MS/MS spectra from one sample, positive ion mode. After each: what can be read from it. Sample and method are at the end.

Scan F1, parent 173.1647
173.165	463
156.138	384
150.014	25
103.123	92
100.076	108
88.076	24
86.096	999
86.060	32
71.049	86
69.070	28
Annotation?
Likely formula C9H20N2O ([M+H]+, ion C9H21N2O+). Likely class: Carboximidic acids and derivatives. tR 0.5 min.
Structure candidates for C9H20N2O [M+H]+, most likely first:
- 0.11 N-(5-aminopentyl)butanamide, CCCC(=O)NCCCCCN (in silico)
- 0.05 N-(5-aminopentyl)-2-methylpropanamide, CC(C)C(=O)NCCCCCN
- 0.84 other
Fragment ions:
- m/z 173.165 C9H21N2O+ (precursor)
- m/z 156.138 C9H18NO+
- m/z 103.123 C5H15N2+
- m/z 100.076 C5H10NO+
- m/z 86.096 C5H12N+
- m/z 71.049 C4H7O+

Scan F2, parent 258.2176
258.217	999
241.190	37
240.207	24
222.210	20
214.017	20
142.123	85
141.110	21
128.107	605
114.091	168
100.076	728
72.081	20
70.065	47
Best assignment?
Likely formula C13H27N3O2 ([M+H]+, ion C13H28N3O2+). tR 0.5 min.
Structure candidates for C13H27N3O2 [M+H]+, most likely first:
- 0.12 CCCC(=O)NCCCCNCCCNC(C)=O (in silico)
- 0.07 CCCC(=O)NCCCNCCCCNC(C)=O (in silico)
- 0.81 other
Fragment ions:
- m/z 258.217 C13H28N3O2+ (precursor)
- m/z 241.190 C13H25N2O2+
- m/z 142.123 C8H16NO+
- m/z 128.107 C7H14NO+
- m/z 114.091 C6H12NO+
- m/z 100.076 C5H10NO+
- m/z 70.065 C4H8N+

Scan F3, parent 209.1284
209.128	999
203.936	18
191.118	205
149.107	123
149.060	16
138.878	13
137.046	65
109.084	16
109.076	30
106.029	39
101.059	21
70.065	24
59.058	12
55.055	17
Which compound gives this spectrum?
Ion formula C11H17N2O2+; adduct and structure open. tR 0.5 min.
Fragment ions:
- m/z 209.128 C11H17N2O2+ (precursor)
- m/z 191.118 C11H15N2O+
- m/z 149.107 C9H13N2+
- m/z 149.060 C9H9O2+
- m/z 109.076 C6H9N2+
- m/z 106.029 C6H4NO+
- m/z 101.059 C5H9O2+
- m/z 70.065 C4H8N+
- m/z 55.055 C4H7+

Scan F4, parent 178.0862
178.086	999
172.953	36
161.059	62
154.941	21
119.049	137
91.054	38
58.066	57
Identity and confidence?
Ion formula C10H12NO2+; adduct and structure open. tR 0.5 min.
Structure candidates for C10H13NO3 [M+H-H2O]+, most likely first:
- 0.28 N-Acetyldopamine, CC(=O)NCCc1ccc(O)c(O)c1
- 0.72 other
Fragment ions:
- m/z 178.086 C10H12NO2+ (precursor)
- m/z 161.059 C10H9O2+
- m/z 119.049 C8H7O+
- m/z 91.054 C7H7+
- m/z 58.066 C3H8N+

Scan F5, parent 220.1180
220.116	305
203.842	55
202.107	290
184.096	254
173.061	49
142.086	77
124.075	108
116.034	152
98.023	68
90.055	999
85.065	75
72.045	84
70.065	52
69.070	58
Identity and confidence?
Level 2: pantothenic acid | C9H17NO5 | [M+H]+ | CC(C)(CO)C(O)C(=O)NCCC(=O)O. Class: Organooxygen compounds. tR 0.5 min.
Fragment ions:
- m/z 220.116 C9H18NO5+ (precursor)
- m/z 202.107 C9H16NO4+
- m/z 184.096 C9H14NO3+
- m/z 142.086 C7H12NO2+
- m/z 124.075 C7H10NO+
- m/z 116.034 C4H6NO3+
- m/z 98.023 C4H4NO2+
- m/z 90.055 C3H8NO2+
- m/z 85.065 C5H9O+
- m/z 72.045 C3H6NO+
- m/z 69.070 C5H9+

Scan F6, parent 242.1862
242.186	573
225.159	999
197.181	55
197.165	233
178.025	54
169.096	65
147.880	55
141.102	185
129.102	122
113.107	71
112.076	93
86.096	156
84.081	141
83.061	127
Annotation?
Likely formula C12H23N3O2 ([M+H]+, ion C12H24N3O2+). tR 0.5 min.
Structure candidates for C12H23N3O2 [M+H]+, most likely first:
- 0.40 3-(4-aminobutyl)-6-(2-methylpropyl)piperazine-2,5-dione, CC(C)CC1NC(=O)C(CCCCN)NC1=O
- 0.10 3-(4-aminobutyl)-6-[(2S)-butan-2-yl]piperazine-2,5-dione, CCC(C)C1NC(=O)C(CCCCN)NC1=O (in silico)
- 0.50 other
Fragment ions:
- m/z 242.186 C12H24N3O2+ (precursor)
- m/z 225.159 C12H21N2O2+
- m/z 197.165 C11H21N2O+
- m/z 169.096 C8H13N2O2+
- m/z 141.102 C7H13N2O+
- m/z 129.102 C6H13N2O+
- m/z 113.107 C6H13N2+
- m/z 112.076 C6H10NO+
- m/z 86.096 C5H12N+
- m/z 84.081 C5H10N+
- m/z 83.061 C4H7N2+

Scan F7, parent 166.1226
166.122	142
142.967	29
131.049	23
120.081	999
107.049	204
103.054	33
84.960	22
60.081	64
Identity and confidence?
Ion formula C10H16NO+; adduct and structure open. tR 0.6 min.
Fragment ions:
- m/z 166.122 C10H16NO+ (precursor)
- m/z 120.081 C8H10N+
- m/z 107.049 C7H7O+
- m/z 60.081 C3H10N+

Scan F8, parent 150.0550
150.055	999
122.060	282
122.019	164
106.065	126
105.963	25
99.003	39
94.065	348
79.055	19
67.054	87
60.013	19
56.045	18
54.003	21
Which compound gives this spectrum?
Ion formula C8H8NO2+; adduct and structure open. Likely class: Pyridines and derivatives. tR 0.6 min.
Structure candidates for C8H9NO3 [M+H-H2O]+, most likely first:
- 0.30 Pyridoxal, Cc1ncc(CO)c(C=O)c1O
- 0.70 other
Fragment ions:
- m/z 150.055 C8H8NO2+ (precursor)
- m/z 122.060 C7H8NO+
- m/z 106.065 C7H8N+
- m/z 94.065 C6H8N+
- m/z 79.055 C6H7+
- m/z 67.054 C5H7+

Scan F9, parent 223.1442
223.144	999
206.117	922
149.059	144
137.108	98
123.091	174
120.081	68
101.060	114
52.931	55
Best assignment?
Ion formula C12H19N2O2+; adduct and structure open. Likely class: Benzene and substituted derivatives. tR 0.6 min.
Fragment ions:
- m/z 223.144 C12H19N2O2+ (precursor)
- m/z 206.117 C12H16NO2+
- m/z 149.059 C9H9O2+
- m/z 137.108 C8H13N2+
- m/z 123.091 C7H11N2+
- m/z 120.081 C8H10N+
- m/z 101.060 C5H9O2+

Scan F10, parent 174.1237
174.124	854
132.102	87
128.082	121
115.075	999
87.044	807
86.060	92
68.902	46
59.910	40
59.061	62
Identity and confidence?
Likely formula C7H15N3O2 ([M+H]+, ion C7H16N3O2+). Likely class: Carboxylic acids and derivatives. tR 0.6 min.
Structure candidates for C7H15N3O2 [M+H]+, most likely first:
- 0.17 ethyl 4-(diaminomethylideneamino)butanoate, CCOC(=O)CCCNC(=N)N (in silico)
- 0.83 other
Fragment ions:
- m/z 174.124 C7H16N3O2+ (precursor)
- m/z 132.102 C6H14NO2+
- m/z 128.082 C5H10N3O+
- m/z 115.075 C6H11O2+
- m/z 87.044 C4H7O2+
- m/z 86.060 C4H8NO+
- m/z 59.061 C2H7N2+

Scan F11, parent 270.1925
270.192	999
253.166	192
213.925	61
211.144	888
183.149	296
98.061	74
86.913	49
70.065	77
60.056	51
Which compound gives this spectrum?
Likely formula C12H23N5O2 ([M+H]+, ion C12H24N5O2+). Likely class: Carboxylic acids and derivatives. tR 0.6 min.
Structure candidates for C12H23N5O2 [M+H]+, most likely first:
- 0.44 cyclo(L-Leu-Arg), CC(C)CC1NC(=O)C(CCCNC(=N)N)NC1=O
- 0.07 CCC(C)C1NC(=O)C(CCCNC(=N)N)NC1=O (in silico)
- 0.49 other
Fragment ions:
- m/z 270.192 C12H24N5O2+ (precursor)
- m/z 253.166 C12H21N4O2+
- m/z 211.144 C11H19N2O2+
- m/z 183.149 C10H19N2O+
- m/z 98.061 C5H8NO+
- m/z 70.065 C4H8N+

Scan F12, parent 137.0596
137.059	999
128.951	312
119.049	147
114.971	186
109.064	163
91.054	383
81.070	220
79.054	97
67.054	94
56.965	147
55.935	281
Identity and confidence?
Ion formula C8H9O2+; adduct and structure open. tR 0.7 min.
Fragment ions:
- m/z 137.059 C8H9O2+ (precursor)
- m/z 119.049 C8H7O+
- m/z 109.064 C7H9O+
- m/z 91.054 C7H7+
- m/z 81.070 C6H9+
- m/z 79.054 C6H7+
- m/z 67.054 C5H7+

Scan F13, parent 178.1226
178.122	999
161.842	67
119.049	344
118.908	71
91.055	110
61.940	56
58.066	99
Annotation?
Ion formula C11H16NO+; adduct and structure open. tR 0.7 min.
Structure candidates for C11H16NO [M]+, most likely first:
- 0.34 (3-formylphenyl)methyl-trimethylazanium, C[N+](C)(C)Cc1cccc(C=O)c1
- 0.27 (2-formylphenyl)methyl-trimethylazanium, C[N+](C)(C)Cc1ccccc1C=O
- 0.16 trimethyl(phenacyl)azanium, C[N+](C)(C)CC(=O)c1ccccc1
- 0.04 (4-formylphenyl)methyl-trimethylazanium, C[N+](C)(C)Cc1ccc(C=O)cc1
- 0.19 other
Fragment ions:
- m/z 178.122 C11H16NO+ (precursor)
- m/z 119.049 C8H7O+
- m/z 91.055 C7H7+
- m/z 58.066 C3H8N+

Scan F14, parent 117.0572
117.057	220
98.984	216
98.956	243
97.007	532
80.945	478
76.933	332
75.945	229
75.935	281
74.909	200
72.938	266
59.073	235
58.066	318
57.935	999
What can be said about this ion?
Unassigned. tR 0.9 min.

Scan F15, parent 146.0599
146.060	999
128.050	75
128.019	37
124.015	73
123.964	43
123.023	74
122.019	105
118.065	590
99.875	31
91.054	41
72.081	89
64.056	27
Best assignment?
Ion formula C9H8NO+; adduct and structure open. Likely class: Indoles and derivatives. tR 1.0 min.
Fragment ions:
- m/z 146.060 C9H8NO+ (precursor)
- m/z 128.050 C9H6N+
- m/z 118.065 C8H8N+
- m/z 91.054 C7H7+

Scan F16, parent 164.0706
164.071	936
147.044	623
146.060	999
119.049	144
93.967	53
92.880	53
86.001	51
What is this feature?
Likely formula C9H9NO2 ([M+H]+, ion C9H10NO2+). tR 1.3 min.
Structure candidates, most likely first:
- 0.09 3-(5-amino-2-hydroxyphenyl)prop-2-enal, Nc1ccc(O)c(C=CC=O)c1 as [M+H]+
- 0.04 5-(2-aminoethyl)-2-hydroxybenzoic acid, NCCc1ccc(O)c(C(=O)O)c1 as [M+H-H2O]+
- 0.03 8-hydroxy-3,4-dihydro-2H-isoquinolin-1-one, O=C1NCCc2cccc(O)c21 as [M+H]+
- 0.84 other
Fragment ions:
- m/z 164.071 C9H10NO2+ (precursor)
- m/z 147.044 C9H7O2+
- m/z 146.060 C9H8NO+
- m/z 119.049 C8H7O+

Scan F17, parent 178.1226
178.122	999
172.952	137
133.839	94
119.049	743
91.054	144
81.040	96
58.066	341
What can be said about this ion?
Ion formula C11H16NO+; adduct and structure open. tR 1.5 min.
Structure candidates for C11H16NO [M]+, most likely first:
- 0.34 (3-formylphenyl)methyl-trimethylazanium, C[N+](C)(C)Cc1cccc(C=O)c1
- 0.27 (2-formylphenyl)methyl-trimethylazanium, C[N+](C)(C)Cc1ccccc1C=O
- 0.16 trimethyl(phenacyl)azanium, C[N+](C)(C)CC(=O)c1ccccc1
- 0.04 (4-formylphenyl)methyl-trimethylazanium, C[N+](C)(C)Cc1ccc(C=O)cc1
- 0.19 other
Fragment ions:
- m/z 178.122 C11H16NO+ (precursor)
- m/z 119.049 C8H7O+
- m/z 91.054 C7H7+
- m/z 58.066 C3H8N+

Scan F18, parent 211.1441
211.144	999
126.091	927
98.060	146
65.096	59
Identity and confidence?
Likely formula C11H18N2O2 ([M+H]+, ion C11H19N2O2+). tR 1.7 min.
Structure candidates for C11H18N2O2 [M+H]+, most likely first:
- 0.36 1-[3-(2-oxopyrrolidin-1-yl)propyl]pyrrolidin-2-one, O=C1CCCN1CCCN1CCCC1=O
- 0.04 C=CC(=O)N(C)CCCN(C)C(=O)C=C
- 0.60 other
Fragment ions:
- m/z 211.144 C11H19N2O2+ (precursor)
- m/z 126.091 C7H12NO+
- m/z 98.060 C5H8NO+

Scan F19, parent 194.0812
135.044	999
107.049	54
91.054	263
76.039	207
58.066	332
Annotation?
Ion formula C10H12NO3+; adduct and structure open. tR 2.0 min.
Structure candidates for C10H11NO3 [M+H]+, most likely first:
- 0.22 Phenylacetylglycine, O=C(O)CNC(=O)Cc1ccccc1
- 0.78 other
Fragment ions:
- m/z 135.044 C8H7O2+
- m/z 107.049 C7H7O+
- m/z 91.054 C7H7+
- m/z 76.039 C2H6NO2+
- m/z 58.066 C3H8N+

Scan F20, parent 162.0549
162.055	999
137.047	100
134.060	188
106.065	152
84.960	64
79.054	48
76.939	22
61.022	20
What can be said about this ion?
Ion formula C9H8NO2+; adduct and structure open. tR 2.2 min.
Fragment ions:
- m/z 162.055 C9H8NO2+ (precursor)
- m/z 137.047 C7H7NO2+•
- m/z 134.060 C8H8NO+
- m/z 106.065 C7H8N+
- m/z 79.054 C6H7+

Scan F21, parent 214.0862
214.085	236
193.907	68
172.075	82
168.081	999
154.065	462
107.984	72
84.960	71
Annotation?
Likely formula C13H11NO2 ([M+H]+, ion C13H12NO2+). tR 2.3 min.
Fragment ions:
- m/z 214.085 C13H12NO2+ (precursor)
- m/z 172.075 C11H10NO+
- m/z 168.081 C12H10N+
- m/z 154.065 C11H8N+

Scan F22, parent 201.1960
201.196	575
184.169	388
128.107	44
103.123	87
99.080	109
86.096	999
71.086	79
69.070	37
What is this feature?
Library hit: C(C)CCCC(=O)NCCCCCN; C11H24N2O; [M+H]+. tR 2.3 min.
Fragment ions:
- m/z 201.196 C11H25N2O+ (precursor)
- m/z 184.169 C11H22NO+
- m/z 128.107 C7H14NO+
- m/z 103.123 C5H15N2+
- m/z 99.080 C6H11O+
- m/z 86.096 C5H12N+
- m/z 71.086 C5H11+
- m/z 69.070 C5H9+

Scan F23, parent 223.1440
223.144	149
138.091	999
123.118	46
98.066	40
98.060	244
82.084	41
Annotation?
Ion formula C12H19N2O2+; adduct and structure open. tR 2.4 min.
Fragment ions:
- m/z 223.144 C12H19N2O2+ (precursor)
- m/z 138.091 C8H12NO+
- m/z 98.060 C5H8NO+

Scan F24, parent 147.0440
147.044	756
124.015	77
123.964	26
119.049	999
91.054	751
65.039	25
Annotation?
Ion formula C9H7O2+; adduct and structure open. Possibly formed in the source. tR 2.4 min.
Fragment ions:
- m/z 147.044 C9H7O2+ (precursor)
- m/z 119.049 C8H7O+
- m/z 91.054 C7H7+

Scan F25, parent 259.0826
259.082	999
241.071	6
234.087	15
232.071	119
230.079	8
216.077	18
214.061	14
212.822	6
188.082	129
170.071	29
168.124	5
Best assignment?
Likely formula C12H10N4O3 ([M+H]+, ion C12H11N4O3+). Likely class: Pteridines and derivatives. tR 2.4 min.
Structure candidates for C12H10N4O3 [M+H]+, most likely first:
- 0.10 8-methoxy-7-methyl-1H-benzo[g]pteridine-2,4-dione, COc1cc2nc3[nH]c(=O)[nH]c(=O)c3nc2cc1C
- 0.07 11-hydroxylumichrome, Cc1cc2nc3[nH]c(=O)[nH]c(=O)c3nc2cc1CO
- 0.83 other
Fragment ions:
- m/z 259.082 C12H11N4O3+ (precursor)
- m/z 232.071 C11H10N3O3+
- m/z 216.077 C11H10N3O2+
- m/z 214.061 C11H8N3O2+
- m/z 188.082 C10H10N3O+
- m/z 170.071 C10H8N3+

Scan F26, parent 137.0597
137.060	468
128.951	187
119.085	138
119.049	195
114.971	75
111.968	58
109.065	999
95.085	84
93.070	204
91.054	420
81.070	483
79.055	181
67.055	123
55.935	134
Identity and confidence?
Ion formula C8H9O2+; adduct and structure open. tR 2.5 min.
Fragment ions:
- m/z 137.060 C8H9O2+ (precursor)
- m/z 119.049 C8H7O+
- m/z 109.065 C7H9O+
- m/z 93.070 C7H9+
- m/z 91.054 C7H7+
- m/z 81.070 C6H9+
- m/z 79.055 C6H7+
- m/z 67.055 C5H7+

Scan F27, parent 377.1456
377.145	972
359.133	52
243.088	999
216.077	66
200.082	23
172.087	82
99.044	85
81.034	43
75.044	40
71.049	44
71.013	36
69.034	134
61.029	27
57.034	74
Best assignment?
Riboflavin, C17H20N4O6, [M+H]+, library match (level 2). SMILES c12nc(=O)[nH]c(=O)c-1nc1cc(C)c(C)cc1n2CC(O)C(O)C(O)CO. Class: Organoheterocyclic compounds > Pteridines and derivatives. tR 2.5 min.
Fragment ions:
- m/z 377.145 C17H21N4O6+ (precursor)
- m/z 243.088 C12H11N4O2+
- m/z 216.077 C11H10N3O2+
- m/z 200.082 C11H10N3O+
- m/z 172.087 C10H10N3+
- m/z 99.044 C5H7O2+
- m/z 81.034 C5H5O+
- m/z 75.044 C3H7O2+
- m/z 71.049 C4H7O+
- m/z 71.013 C3H3O2+
- m/z 69.034 C4H5O+
- m/z 61.029 C2H5O2+
- m/z 57.034 C3H5O+

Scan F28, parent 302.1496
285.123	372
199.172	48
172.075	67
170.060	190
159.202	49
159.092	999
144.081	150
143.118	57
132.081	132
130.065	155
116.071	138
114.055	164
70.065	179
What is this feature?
trp-pro, NC(Cc1c[nH]c2ccccc12)C(=O)N1CCCC1C(=O)O or a close isomer (C16H19N3O3, [M+H]+). Likely class: Carboxylic acids and derivatives. tR 2.6 min.
Structure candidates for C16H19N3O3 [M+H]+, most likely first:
- 0.93 trp-pro, NC(Cc1c[nH]c2ccccc12)C(=O)N1CCCC1C(=O)O
- 0.07 other
Fragment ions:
- m/z 285.123 C16H17N2O3+
- m/z 172.075 C11H10NO+
- m/z 170.060 C11H8NO+
- m/z 159.092 C10H11N2+
- m/z 144.081 C10H10N+
- m/z 143.118 C7H15N2O+
- m/z 132.081 C9H10N+
- m/z 130.065 C9H8N+
- m/z 116.071 C5H10NO2+
- m/z 114.055 C5H8NO2+
- m/z 70.065 C4H8N+

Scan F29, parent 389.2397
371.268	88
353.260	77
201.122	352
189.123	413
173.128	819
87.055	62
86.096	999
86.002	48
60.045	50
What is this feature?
Likely formula C17H32N4O6 ([M+H]+, ion C17H33N4O6+). Likely class: Polypeptides. tR 2.6 min.
Structure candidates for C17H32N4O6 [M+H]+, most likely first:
- 0.12 CC(C)CC(NC(=O)C(N)CO)C(=O)NC(CC(C)C)C(=O)NCC(=O)O (in silico)
- 0.03 CCC(C)C(NC(=O)C(N)CO)C(=O)NC(CC(C)C)C(=O)NCC(=O)O (in silico)
- 0.85 other
Fragment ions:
- m/z 201.122 C9H17N2O3+
- m/z 189.123 C8H17N2O3+
- m/z 173.128 C8H17N2O2+
- m/z 87.055 C3H7N2O+
- m/z 86.096 C5H12N+
- m/z 60.045 C2H6NO+

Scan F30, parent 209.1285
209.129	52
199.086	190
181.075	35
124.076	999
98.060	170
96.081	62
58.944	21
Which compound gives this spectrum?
Ion formula C11H17N2O2+; adduct and structure open. tR 2.7 min.
Fragment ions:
- m/z 209.129 C11H17N2O2+ (precursor)
- m/z 124.076 C7H10NO+
- m/z 98.060 C5H8NO+
- m/z 96.081 C6H10N+

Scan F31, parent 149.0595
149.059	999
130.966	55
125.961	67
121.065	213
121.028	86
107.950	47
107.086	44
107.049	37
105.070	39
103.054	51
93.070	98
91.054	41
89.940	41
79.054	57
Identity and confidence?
Ion formula C9H9O2+; adduct and structure open. tR 2.7 min.
Fragment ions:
- m/z 149.059 C9H9O2+ (precursor)
- m/z 121.065 C8H9O+
- m/z 121.028 C7H5O2+
- m/z 107.049 C7H7O+
- m/z 105.070 C8H9+
- m/z 103.054 C8H7+
- m/z 93.070 C7H9+
- m/z 91.054 C7H7+
- m/z 79.054 C6H7+

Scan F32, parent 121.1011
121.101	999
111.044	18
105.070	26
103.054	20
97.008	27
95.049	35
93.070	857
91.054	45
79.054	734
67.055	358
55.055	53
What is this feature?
Ion formula C9H13+; adduct and structure open. tR 2.7 min.
Fragment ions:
- m/z 121.101 C9H13+ (precursor)
- m/z 93.070 C7H9+
- m/z 91.054 C7H7+
- m/z 79.054 C6H7+
- m/z 67.055 C5H7+
- m/z 55.055 C4H7+

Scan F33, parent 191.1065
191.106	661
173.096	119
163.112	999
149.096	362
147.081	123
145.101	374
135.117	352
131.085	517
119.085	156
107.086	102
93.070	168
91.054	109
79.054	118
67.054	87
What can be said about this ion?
Ion formula C12H15O2+; adduct and structure open. tR 2.7 min.
Fragment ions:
- m/z 191.106 C12H15O2+ (precursor)
- m/z 173.096 C12H13O+
- m/z 163.112 C11H15O+
- m/z 149.096 C10H13O+
- m/z 147.081 C10H11O+
- m/z 145.101 C11H13+
- m/z 135.117 C10H15+
- m/z 131.085 C10H11+
- m/z 119.085 C9H11+
- m/z 107.086 C8H11+
- m/z 93.070 C7H9+
- m/z 91.054 C7H7+
- m/z 79.054 C6H7+
- m/z 67.054 C5H7+

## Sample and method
Source given for the study: environmental samples
Instrument: Q Exactive
Sample: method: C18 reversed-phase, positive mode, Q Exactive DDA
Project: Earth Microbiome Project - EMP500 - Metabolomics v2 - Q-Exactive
